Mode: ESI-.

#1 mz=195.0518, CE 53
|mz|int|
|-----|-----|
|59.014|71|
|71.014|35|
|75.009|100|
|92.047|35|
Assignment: Ion formula C6H11O7-; adduct and structure open. (p = 0.92). Retention 16.9 min.
Assigned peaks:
  59.014: C2H3O2- (loss of C4H8O5)
  71.014: C3H3O2- (loss of C3H8O5)
  75.009: C2H3O3- (loss of C4H8O4)

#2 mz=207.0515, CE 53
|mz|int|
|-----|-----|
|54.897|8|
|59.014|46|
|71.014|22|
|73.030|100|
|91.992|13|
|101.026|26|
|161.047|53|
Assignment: Ion formula C7H11O7-; adduct and structure open. (p = 1.00). Retention 17.0 min.
Assigned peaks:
  59.014: C2H3O2- (loss of C5H8O5)
  71.014: C3H3O2- (loss of C4H8O5)
  73.030: C3H5O2- (loss of C4H6O5)

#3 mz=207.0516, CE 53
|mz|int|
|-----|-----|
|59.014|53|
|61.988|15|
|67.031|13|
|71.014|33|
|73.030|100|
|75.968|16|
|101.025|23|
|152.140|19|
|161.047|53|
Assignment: Ion formula C7H11O7-; adduct and structure open. (p = 1.00). Retention 17.4 min.
Assigned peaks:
  59.014: C2H3O2- (loss of C5H8O5)
  71.014: C3H3O2- (loss of C4H8O5)
  73.030: C3H5O2- (loss of C4H6O5)
  101.025: C4H5O3- (loss of C3H6O4)

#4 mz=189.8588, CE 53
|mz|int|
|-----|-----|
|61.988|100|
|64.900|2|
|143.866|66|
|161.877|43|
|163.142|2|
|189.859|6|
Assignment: Not annotated. Retention 17.9 min.

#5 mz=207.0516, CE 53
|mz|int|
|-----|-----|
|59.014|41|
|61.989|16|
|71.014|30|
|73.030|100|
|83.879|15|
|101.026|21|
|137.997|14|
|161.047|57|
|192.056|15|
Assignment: Ion formula C7H11O7-; adduct and structure open. (p = 1.00). Retention 18.6 min.
Assigned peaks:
  59.014: C2H3O2- (loss of C5H8O5)
  71.014: C3H3O2- (loss of C4H8O5)
  73.030: C3H5O2- (loss of C4H6O5)

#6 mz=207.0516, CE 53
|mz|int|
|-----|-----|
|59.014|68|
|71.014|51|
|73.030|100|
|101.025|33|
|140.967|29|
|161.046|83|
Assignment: Ion formula C7H11O7-; adduct and structure open. (p = 1.00). Retention 18.9 min.
Assigned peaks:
  59.014: C2H3O2- (loss of C5H8O5)
  71.014: C3H3O2- (loss of C4H8O5)
  73.030: C3H5O2- (loss of C4H6O5)
  101.025: C4H5O3- (loss of C3H6O4)
  161.046: C6H9O5- (loss of CH2O2)

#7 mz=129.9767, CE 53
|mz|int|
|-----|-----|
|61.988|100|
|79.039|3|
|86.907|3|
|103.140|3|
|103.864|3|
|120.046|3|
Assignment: No annotation. Retention 20.1 min.

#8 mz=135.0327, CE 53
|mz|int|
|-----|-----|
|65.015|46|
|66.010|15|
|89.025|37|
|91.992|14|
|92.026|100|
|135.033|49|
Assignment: Unknown. Retention 20.9 min.

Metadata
Species: Mus musculus
Acquired on: Thermo Q Exactive Orbitrap
Preparation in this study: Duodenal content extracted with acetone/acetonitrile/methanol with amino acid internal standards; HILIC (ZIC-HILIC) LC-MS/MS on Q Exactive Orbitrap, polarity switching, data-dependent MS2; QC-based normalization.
Material: duodenum intestinal content
Time: 4 h after injection
Treatment: vehicle (saline)
Run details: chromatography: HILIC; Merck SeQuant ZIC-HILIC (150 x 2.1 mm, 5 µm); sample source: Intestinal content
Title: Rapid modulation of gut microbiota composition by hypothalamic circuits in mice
